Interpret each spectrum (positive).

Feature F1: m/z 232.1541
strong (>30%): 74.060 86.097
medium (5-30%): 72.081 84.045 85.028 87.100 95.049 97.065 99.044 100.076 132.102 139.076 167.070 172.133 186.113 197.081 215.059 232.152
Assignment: Composition C11H22NO4+; not identified further. Class: Carboxylic acids and derivatives. Estimated probability 1.00. Elutes at 38 s.
Fragment ions: m/z 72.081 C4H10N+ | m/z 74.060 C3H8NO+ | m/z 84.045 C4H6NO+ | m/z 85.028 C4H5O2+ | m/z 86.097 C5H12N+ | m/z 95.049 C6H7O+ | m/z 97.065 C6H9O+ | m/z 99.044 C5H7O2+ | m/z 100.076 C5H10NO+ | m/z 132.102 C6H14NO2+ | m/z 139.076 C8H11O2+ (C3H11NO2 lost) | m/z 172.133 C9H18NO2+ (C2H4O2 lost) | m/z 186.113 C9H16NO3+ (C2H6O lost) | m/z 232.152 precursor

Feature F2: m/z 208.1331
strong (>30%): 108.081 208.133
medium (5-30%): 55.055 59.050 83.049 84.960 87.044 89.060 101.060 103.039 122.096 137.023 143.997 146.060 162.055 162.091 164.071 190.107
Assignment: Composition C12H18NO2+; not identified further. Estimated probability 0.98. Elutes at 35 s.
Fragment ions: m/z 55.055 C4H7+ | m/z 59.050 C3H7O+ | m/z 83.049 C5H7O+ | m/z 87.044 C4H7O2+ | m/z 101.060 C5H9O2+ | m/z 108.081 C7H10N+ | m/z 122.096 C8H12N+ (C4H6O2 lost) | m/z 146.060 C9H8NO+ (C3H10O lost) | m/z 162.091 C10H12NO+ (C2H6O lost) | m/z 164.071 C9H10NO2+ (C3H8 lost) | m/z 208.133 precursor

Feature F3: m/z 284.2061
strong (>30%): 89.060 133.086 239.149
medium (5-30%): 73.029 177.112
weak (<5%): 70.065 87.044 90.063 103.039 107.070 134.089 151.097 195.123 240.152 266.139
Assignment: Ion C12H30NO6+, likely [M+NH4]+ of C12H26O6; structure open. Class: Organooxygen compounds. Estimated probability 0.92. Elutes at 36 s.
Ranked candidates for C12H26O6 [M+NH4]+: 3,6,9,12,15-Pentaoxaheptadecan-1-ol, CCOCCOCCOCCOCCOCCO: 54% | none of these: 46%
Fragment ions: m/z 73.029 C3H5O2+ | m/z 89.060 C4H9O2+ | m/z 133.086 C6H13O3+ | m/z 151.097 C6H15O4+ | m/z 239.149 C10H23O6+ (C2H7N lost)

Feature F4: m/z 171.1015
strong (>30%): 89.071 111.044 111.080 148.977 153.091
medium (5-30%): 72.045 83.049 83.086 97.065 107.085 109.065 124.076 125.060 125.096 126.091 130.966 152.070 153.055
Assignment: Ion C9H15O3+, likely [M+H]+ of C9H14O3; structure open. Estimated probability 0.96. Elutes at 40 s.
Fragment ions: m/z 83.049 C5H7O+ (C4H8O2 lost) | m/z 83.086 C6H11+ (C3H4O3 lost) | m/z 97.065 C6H9O+ (C3H6O2 lost) | m/z 107.085 C8H11+ (CH2O2 + H2O lost) | m/z 109.065 C7H9O+ (C2H6O2 lost) | m/z 111.044 C6H7O2+ (C3H8O lost) | m/z 111.080 C7H11O+ (C2H4O2 lost) | m/z 125.060 C7H9O2+ (C2H6O lost) | m/z 125.096 C8H13O+ (CH2O2 lost) | m/z 153.091 C9H13O2+ (H2O lost)

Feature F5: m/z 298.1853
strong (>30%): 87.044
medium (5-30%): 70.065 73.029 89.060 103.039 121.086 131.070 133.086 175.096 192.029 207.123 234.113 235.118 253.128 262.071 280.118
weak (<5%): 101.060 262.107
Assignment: Ion C12H28NO7+, likely [M+NH4]+ of C12H24O7; structure open. Estimated probability 0.93. Elutes at 38 s.
Ranked candidates for C12H24O7 [M+NH4]+: O=CCOCCOCCOCCOCCOCCO: 18% | 1,4,7,10,13,16-hexaoxacyclooctadecan-2-ol, OC1COCCOCCOCCOCCOCCO1: 6% | none of these: 76%
Fragment ions: m/z 73.029 C3H5O2+ | m/z 87.044 C4H7O2+ | m/z 89.060 C4H9O2+ | m/z 101.060 C5H9O2+ | m/z 103.039 C4H7O3+ | m/z 121.086 C5H13O3+ | m/z 131.070 C6H11O3+ | m/z 133.086 C6H13O3+ | m/z 207.123 C9H19O5+ (C3H9NO2 lost) | m/z 235.118 C10H19O6+ (C2H9NO lost) | m/z 253.128 C10H21O7+ (C2H7N lost)

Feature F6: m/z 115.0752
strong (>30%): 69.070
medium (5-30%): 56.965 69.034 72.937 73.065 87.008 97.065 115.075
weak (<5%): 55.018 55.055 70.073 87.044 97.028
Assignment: Ion C6H11O2+, likely [M+H]+ of C6H10O2; structure open. Class: Lactones. Estimated probability 0.95. Elutes at 43 s.
Fragment ions: m/z 55.055 C4H7+ (C2H4O2 lost) | m/z 69.034 C4H5O+ (C2H6O lost) | m/z 69.070 C5H9+ (CH2O2 lost) | m/z 73.065 C4H9O+ (C2H2O lost) | m/z 97.065 C6H9O+ (H2O lost) | m/z 115.075 precursor

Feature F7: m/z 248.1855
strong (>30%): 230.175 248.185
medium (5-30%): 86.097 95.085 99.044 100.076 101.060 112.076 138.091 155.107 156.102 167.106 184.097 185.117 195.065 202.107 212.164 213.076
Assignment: Best ion formula, uncertain: C12H26NO4+. Estimated probability 0.83. Elutes at 33 s.
Fragment ions: m/z 86.097 C5H12N+ | m/z 95.085 C7H11+ | m/z 99.044 C5H7O2+ | m/z 100.076 C5H10NO+ | m/z 101.060 C5H9O2+ | m/z 112.076 C6H10NO+ | m/z 155.107 C9H15O2+ (C3H11NO2 lost) | m/z 167.106 C10H15O2+ (C2H11NO2 lost) | m/z 185.117 C10H17O3+ (C2H9NO lost) | m/z 212.164 C12H22NO2+ (2 H2O lost) | m/z 230.175 C12H24NO3+ (H2O lost) | m/z 248.185 precursor

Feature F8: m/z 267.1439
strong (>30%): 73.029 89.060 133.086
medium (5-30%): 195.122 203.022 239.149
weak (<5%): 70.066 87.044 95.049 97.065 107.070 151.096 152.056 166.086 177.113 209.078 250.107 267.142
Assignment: Ion C11H23O7+, likely [M+H]+ of C11H22O7; structure open. Estimated probability 0.98. Elutes at 42 s.
Ranked candidates for C11H22O7 [M+H]+: O=COCCOCCOCCOCCOCCO (in silico): 22% | none of these: 78%
Fragment ions: m/z 73.029 C3H5O2+ | m/z 87.044 C4H7O2+ | m/z 89.060 C4H9O2+ | m/z 133.086 C6H13O3+ | m/z 195.122 C8H19O5+ (C3H4O2 lost) | m/z 239.149 C10H23O6+ (CO lost) | m/z 267.142 precursor

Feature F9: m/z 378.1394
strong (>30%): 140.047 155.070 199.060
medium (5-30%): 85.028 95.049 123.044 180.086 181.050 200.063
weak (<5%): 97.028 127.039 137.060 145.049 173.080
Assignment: [M+NH4]+ of C15H20O10: Glucosyringic acid, COc1cc(C(=O)O)cc(OC)c1OC1OC(CO)C(O)C(O)C1O, or an isomer much like it. Class: Tannins. Estimated probability 0.94. Elutes at 39 s.
Ranked candidates for C15H20O10 [M+NH4]+: Glucosyringic acid, COc1cc(C(=O)O)cc(OC)c1OC1OC(CO)C(O)C(O)C1O: 40% | Benzoic acid + 1O, 2MeO, O-Hex, COc1cc(C(=O)OC2OC(CO)C(O)C(O)C2O)cc(OC)c1O: 12% | none of these: 48%
Fragment ions: m/z 85.028 C4H5O2+ | m/z 95.049 C6H7O+ | m/z 123.044 C7H7O2+ | m/z 140.047 C7H8O3+• | m/z 145.049 C6H9O4+ | m/z 155.070 C8H11O3+ | m/z 180.086 C6H14NO5+ | m/z 181.050 C9H9O4+ | m/z 199.060 C9H11O5+

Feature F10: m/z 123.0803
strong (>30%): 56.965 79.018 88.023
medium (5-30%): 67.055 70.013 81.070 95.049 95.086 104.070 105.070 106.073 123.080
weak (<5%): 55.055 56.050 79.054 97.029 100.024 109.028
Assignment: Ion C8H11O+, likely [M+H]+ of C8H10O; structure open. Estimated probability 0.96. Elutes at 41 s.
Fragment ions: m/z 67.055 C5H7+ (C3H4O lost) | m/z 79.018 C5H3O+ (C3H8 lost) | m/z 79.054 C6H7+ (C2H4O lost) | m/z 81.070 C6H9+ (C2H2O lost) | m/z 95.049 C6H7O+ (C2H4 lost) | m/z 95.086 C7H11+ (CO lost) | m/z 105.070 C8H9+ (H2O lost) | m/z 123.080 precursor

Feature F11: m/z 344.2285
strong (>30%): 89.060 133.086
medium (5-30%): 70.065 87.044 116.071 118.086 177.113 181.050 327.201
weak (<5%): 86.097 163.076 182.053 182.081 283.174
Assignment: [M+NH4]+ of C14H30O8: heptaethylene glycol, OCCOCCOCCOCCOCCOCCOCCO. Class: Organooxygen compounds. Estimated probability 0.94. Elutes at 34 s.
Ranked candidates for C14H30O8 [M+NH4]+: heptaethylene glycol, OCCOCCOCCOCCOCCOCCOCCO: 94% | none of these: 6%
Fragment ions: m/z 87.044 C4H7O2+ | m/z 89.060 C4H9O2+ | m/z 133.086 C6H13O3+ | m/z 177.113 C8H17O4+ | m/z 283.174 C12H27O7+ (C2H7NO lost) | m/z 327.201 C14H31O8+ (NH3 lost)

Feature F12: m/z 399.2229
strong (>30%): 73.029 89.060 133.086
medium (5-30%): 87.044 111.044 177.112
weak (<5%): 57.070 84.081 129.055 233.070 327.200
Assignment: Ion C17H35O10+, likely [M+H]+ of C17H34O10; structure open. Estimated probability 0.93. Elutes at 35 s.
Ranked candidates for C17H34O10 [M+H]+: O=COCCOCCOCCOCCOCCOCCOCCOCCO (in silico): 17% | O=C(O)CCOCCOCCOCCOCCOCCOCCOCCO: 15% | none of these: 68%
Fragment ions: m/z 73.029 C3H5O2+ | m/z 87.044 C4H7O2+ | m/z 89.060 C4H9O2+ | m/z 111.044 C6H7O2+ | m/z 133.086 C6H13O3+ | m/z 177.112 C8H17O4+

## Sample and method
Source given for the study: environmental samples
Acquired on: Q Exactive
Preparation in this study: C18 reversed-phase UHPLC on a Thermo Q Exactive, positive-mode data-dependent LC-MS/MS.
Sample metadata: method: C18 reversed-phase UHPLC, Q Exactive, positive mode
Title: EMP 500 Metabolomics
